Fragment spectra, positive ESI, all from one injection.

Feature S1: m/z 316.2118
- 316.2115/623 "precursor"
- 250.9426/20
- 123.1168/249 "C9H15+ (loss of C7H15NO5)"
- 115.0399/28
- 103.0958/67
- 102.0914/1000 "C5H12NO+"
- 84.0813/25
- 81.0706/60 "C6H9+"
Result: Ion C16H30NO5+, likely [M+H]+ of C16H29NO5; structure open. Estimated probability 0.91. Elutes at 159 s.
Ranked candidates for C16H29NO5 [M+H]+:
- COC(=O)CCC(=O)OCCN1C(C)(C)CC(O)CC1(C)C, p=11%
- CC1(C)CC(OC(=O)CCCC(=O)O)CC(C)(C)N1CCO (in silico), p=3%
- COC(=O)CCC(=O)OC1CC(C)(C)N(CCO)C(C)(C)C1 (in silico), p=3%
- something else, p=83%

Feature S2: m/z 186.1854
- 186.1852/1000 "precursor"
- 181.9525/20
- 163.9417/17
- 163.0044/12
- 156.9790/11
- 151.0765/12
- 146.9626/9
- 144.0675/10
- 142.0696/13
- 135.0087/14
- 124.0883/11
- 123.9466/16
- 123.1177/19 "C9H15+ (loss of C2H9NO)"
- 123.0816/41
- 120.9816/14
- 117.1111/36
- 116.1070/427 "C6H14NO+ (loss of C5H10)"
- 113.0720/11
- 109.1019/19 "C8H13+ (loss of C3H11NO)"
- 102.0924/9
- 95.0862/18 "C7H11+ (loss of C4H13NO)"
- 93.0707/14
- 88.0216/150
- 85.0652/12
- 84.9605/63
- 83.0863/50 "C6H11+ (loss of C5H13NO)"
- 81.0708/46 "C6H9+ (loss of C5H15NO)"
Result: Ion C11H24NO+, likely [M+H]+ of C11H23NO; structure open. Estimated probability 0.96. Elutes at 320 s.
Ranked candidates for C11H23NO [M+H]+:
- N-pentylhexanamide, CCCCCNC(=O)CCCCC, p=11%
- N-[(2S)-2-methylbutyl]hexanamide, CCCCCC(=O)NCC(C)CC, p=10%
- CCC(C)CNC(=O)C(C)C(C)C (in silico), p=8%
- 3-methyl-N-(2-methylbutyl)pentanamide, CCC(C)CNC(=O)CC(C)CC, p=7%
- something else, p=64%

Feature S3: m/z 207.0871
- 207.0876/72 "precursor"
- 180.0986/65
- 179.0927/726 "C8H11N4O+ (loss of CO)"
- 165.0772/118 "C7H9N4O+ (loss of C2H2O)"
- 162.0874/23
- 161.0822/309 "C8H9N4+ (loss of CH2O2)"
- 138.0858/70
- 137.0821/1000 "C6H9N4+ (loss of C3H2O2)"
- 124.0521/42
- 120.0565/21
- 95.0863/54 "C7H11+ (loss of C2N4O2)"
- 95.0603/126 "C5H7N2+ (loss of C4H4N2O2)"
- 81.0706/39
Result: The ion is C9H11N4O2+. Estimated probability 0.99. Elutes at 16 s.

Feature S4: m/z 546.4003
- 530.3842/71
- 529.3848/215
- 403.2393/266
- 308.3793/60
- 292.8810/55
- 291.2359/276
- 248.2123/61
- 247.2088/247
- 209.1189/74 "C12H17O3+"
- 177.1142/258
- 165.0932/227
- 163.1119/73 "C11H15O+"
- 158.9654/51
- 147.0817/59 "C10H11O+"
- 133.0860/719
- 129.9885/57
- 126.9198/47
- 121.0648/431 "C8H9O+"
- 90.9770/53
- 90.8592/51
- 89.0598/1000
- 87.0450/63 "C4H7O2+"
- 85.1020/278 "C6H13+"
Result: The ion is C29H56NO8+. Class: Benzene and substituted derivatives. Estimated probability 1.00. Elutes at 383 s.

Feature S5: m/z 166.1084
- 166.1089/94 "precursor"
- 149.0822/60 "C7H9N4+ (loss of NH3)"
- 126.0856/23
- 125.0822/1000 "C5H9N4+ (loss of C2H3N)"
- 124.0506/38
- 93.0700/21
- 83.0242/110
Result: The ion is C7H12N5+. Estimated probability 1.00. Elutes at 4 s.

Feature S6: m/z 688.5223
- 672.7627/62
- 358.6529/71
- 336.0088/68
- 258.1407/54
- 177.1143/201
- 133.0861/675 "C6H13O3+"
- 89.0597/1000 "C4H9O2+"
Result: The ion is C34H74NO12+. Estimated probability 0.98. Elutes at 384 s.

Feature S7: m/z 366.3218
- 350.3027/81
- 349.2947/293 "C19H41O5+ (loss of NH3)"
- 196.1281/62
- 195.1227/667 "C8H19O5+ (loss of C11H25N)"
- 177.1132/100
- 162.9989/72
- 133.0860/424
- 117.8865/34
- 107.0707/35
- 90.9773/49
- 89.0597/1000
- 88.0762/53
- 85.1021/153 "C6H13+"
Result: Ion C19H44NO5+, likely [M+NH4]+ of C19H40O5; structure open. Estimated probability 0.99. Elutes at 380 s.
Ranked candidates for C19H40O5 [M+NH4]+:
- 2-[2-[2-(2-undecoxyethoxy)ethoxy]ethoxy]ethanol, CCCCCCCCCCCOCCOCCOCCOCCO, p=49%
- something else, p=51%

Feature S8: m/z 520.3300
- 503.3148/66
- 288.8814/41
- 203.0475/35
- 177.1143/227
- 134.0905/48
- 133.0858/647 "C6H13O3+"
- 133.0768/85
- 97.1055/35
- 91.0572/31
- 89.0598/1000 "C4H9O2+"
- 87.0447/42 "C4H7O2+"
- 85.0838/36
Result: The ion is C22H50NO12+. Estimated probability 0.98. Elutes at 179 s.

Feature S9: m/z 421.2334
- 421.2323/1000 "precursor"
- 396.1531/19
- 322.1519/41
- 321.1440/330 "C12H27NaO6P+ (loss of C6H12O)"
- 226.9529/33
- 222.0610/22
- 221.0554/163
- 216.9254/73
- 203.0478/81
- 147.8475/20
- 146.9815/388 "C2H5NaO4P+"
- 97.1017/21 "C7H13+"
- 90.9774/125
- 80.9486/120
Result: Ion C18H39NaO7P+, likely [M+Na]+ of C18H39O7P; structure open. Class: Organic phosphoric acids and derivatives. Estimated probability 0.96. Elutes at 368 s.
Ranked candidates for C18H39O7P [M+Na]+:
- Tri(butoxyethyl)phosphate, CCCCOCCOP(=O)(OCCOCCCC)OCCOCCCC, p=17%
- something else, p=83%

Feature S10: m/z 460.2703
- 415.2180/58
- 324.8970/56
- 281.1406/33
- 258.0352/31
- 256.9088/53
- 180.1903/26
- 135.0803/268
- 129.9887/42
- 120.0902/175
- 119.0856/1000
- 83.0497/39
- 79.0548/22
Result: No confident match or formula. Elutes at 364 s.

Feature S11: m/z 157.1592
- 139.1133/123
- 139.0761/41
- 136.0520/27
- 121.1026/88
- 118.0406/27
- 113.0604/23
- 112.1130/24
- 112.0766/32
- 111.1180/27
- 111.0810/55
- 111.0448/27
- 97.1012/414 "C7H13+ (loss of C3H8O)"
- 97.0649/143
- 95.0865/111 "C7H11+ (loss of C3H10O)"
- 95.0500/26
- 93.0708/118
- 86.0971/35
- 86.0609/22
- 85.0294/37
- 84.0894/42
- 84.0450/37
- 83.0856/1000 "C6H11+ (loss of C4H10O)"
- 83.0500/96
- 82.0739/23
- 81.0706/76 "C6H9+ (loss of C4H12O)"
- 79.0549/42
- 77.0135/139
- 77.0101/25
Result: Ion C10H21O+, likely [M+H]+ of C10H20O; structure open. Estimated probability 0.98. Elutes at 31 s.

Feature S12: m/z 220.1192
- 220.1196/468 "precursor"
- 207.0837/287
- 206.1651/70
- 205.1586/640
- 203.1457/207
- 202.1099/93 "C10H12N5+ (loss of H2O)"
- 197.1050/94
- 193.1613/339
- 180.0983/94
- 179.0927/1000 "C8H11N4O+ (loss of C2H3N)"
- 178.1108/250
- 175.1497/120
- 165.0931/241
- 161.0978/267
- 161.0840/493
- 153.0926/88
- 137.0975/231
- 137.0822/575 "C6H9N4+ (loss of C4H5NO)"
- 133.1018/75
- 121.1026/70
- 121.0657/209
- 119.0865/98
- 111.0815/222 "C7H11O+ (loss of C3H3N5)"
- 109.1023/251
- 107.0613/60 "C6H7N2+ (loss of C4H7N3O)"
- 105.0708/79
- 95.0864/244 "C7H11+ (loss of C3H3N5O)"
- 83.0863/117 "C6H11+ (loss of C4H3N5O)"
- 81.0705/110 "C6H9+ (loss of C4H5N5O)"
Result: The ion is C10H14N5O+. Another ion of the same compound would help confirm this. Estimated probability 0.96. Elutes at 16 s.

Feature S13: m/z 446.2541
- 415.2141/41 "C24H31O6+ (loss of CH5N)"
- 281.1421/25
- 147.0669/29
- 136.0838/36
- 135.0804/315 "C9H11O+"
- 133.0659/21
- 129.0560/34
- 120.0888/109
- 119.0856/1000 "C9H11+"
- 107.0856/84 "C8H11+"
Result: Ion C25H36NO6+, likely [M+NH4]+ of C25H32O6; structure open. Estimated probability 0.90. Elutes at 317 s.
Ranked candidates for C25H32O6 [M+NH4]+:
- Cc1ccc(C2OC(C(O)CO)C3OC(c4ccc(C)c(C)c4)OC(C)C3O2)cc1C, p=13%
- Cc1ccc(C2OC3COC(c4ccc(C(C)C)cc4)OC3C(C(O)CO)O2)cc1C, p=9%
- Cc1ccc(C2OCC3OC(c4ccc(C(C)C)cc4)OC(C(O)CO)C3O2)cc1C, p=5%
- something else, p=73%

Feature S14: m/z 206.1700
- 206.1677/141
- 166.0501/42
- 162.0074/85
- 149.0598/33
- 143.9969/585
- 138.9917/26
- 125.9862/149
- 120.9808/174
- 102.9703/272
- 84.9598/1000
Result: Unassigned. Elutes at 242 s.

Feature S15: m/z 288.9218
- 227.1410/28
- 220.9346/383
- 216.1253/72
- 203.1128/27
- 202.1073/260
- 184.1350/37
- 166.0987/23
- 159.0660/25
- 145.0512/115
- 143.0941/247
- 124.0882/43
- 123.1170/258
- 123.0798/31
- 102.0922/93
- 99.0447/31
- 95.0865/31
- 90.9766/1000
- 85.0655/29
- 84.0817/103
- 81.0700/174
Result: Unknown. Elutes at 277 s.

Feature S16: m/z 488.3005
- 161.0133/72
- 143.0032/45
- 135.0818/161 "C9H11O+"
- 120.0896/71
- 119.0855/1000 "C9H11+"
- 114.0458/37
- 76.0765/44 "C3H10NO+"
- 75.1000/302
- 75.0557/33
Result: The ion is C28H42NO6+. Estimated probability 0.96. Elutes at 316 s.

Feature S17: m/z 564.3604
- 294.2632/60
- 221.1433/54
- 177.1143/222
- 134.0910/65
- 133.0862/610 "C6H13O3+"
- 116.1577/56
- 89.0598/1000 "C4H9O2+"
- 87.0450/109 "C4H7O2+"
Result: The ion is C24H54NO13+. Estimated probability 1.00. Elutes at 184 s.

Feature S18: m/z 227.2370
- 191.1829/308
- 176.0965/85
- 147.9736/79
- 135.1180/89
- 121.1023/129
- 120.0573/79
- 111.1179/177 "C8H15+ (loss of C7H16O)"
- 111.0813/102
- 109.1025/355 "C8H13+ (loss of C7H18O)"
- 107.0871/72
- 98.1057/83
- 97.9774/65
- 97.1024/686 "C7H13+ (loss of C8H18O)"
- 95.0867/316 "C7H11+ (loss of C8H20O)"
- 93.0711/92
- 89.0603/90
- 85.1020/98 "C6H13+ (loss of C9H18O)"
- 84.0897/105
- 83.0867/1000 "C6H11+ (loss of C9H20O)"
- 83.0500/91
- 81.0708/288 "C6H9+ (loss of C9H22O)"
- 81.0459/64
- 79.9081/72
- 75.9644/63
Result: The ion is C15H31O+. Estimated probability 1.00. Elutes at 9 s.

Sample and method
Acquired on: Q Exactive
Run type: blank
Project: hair follicles propimycin detection
Keywords: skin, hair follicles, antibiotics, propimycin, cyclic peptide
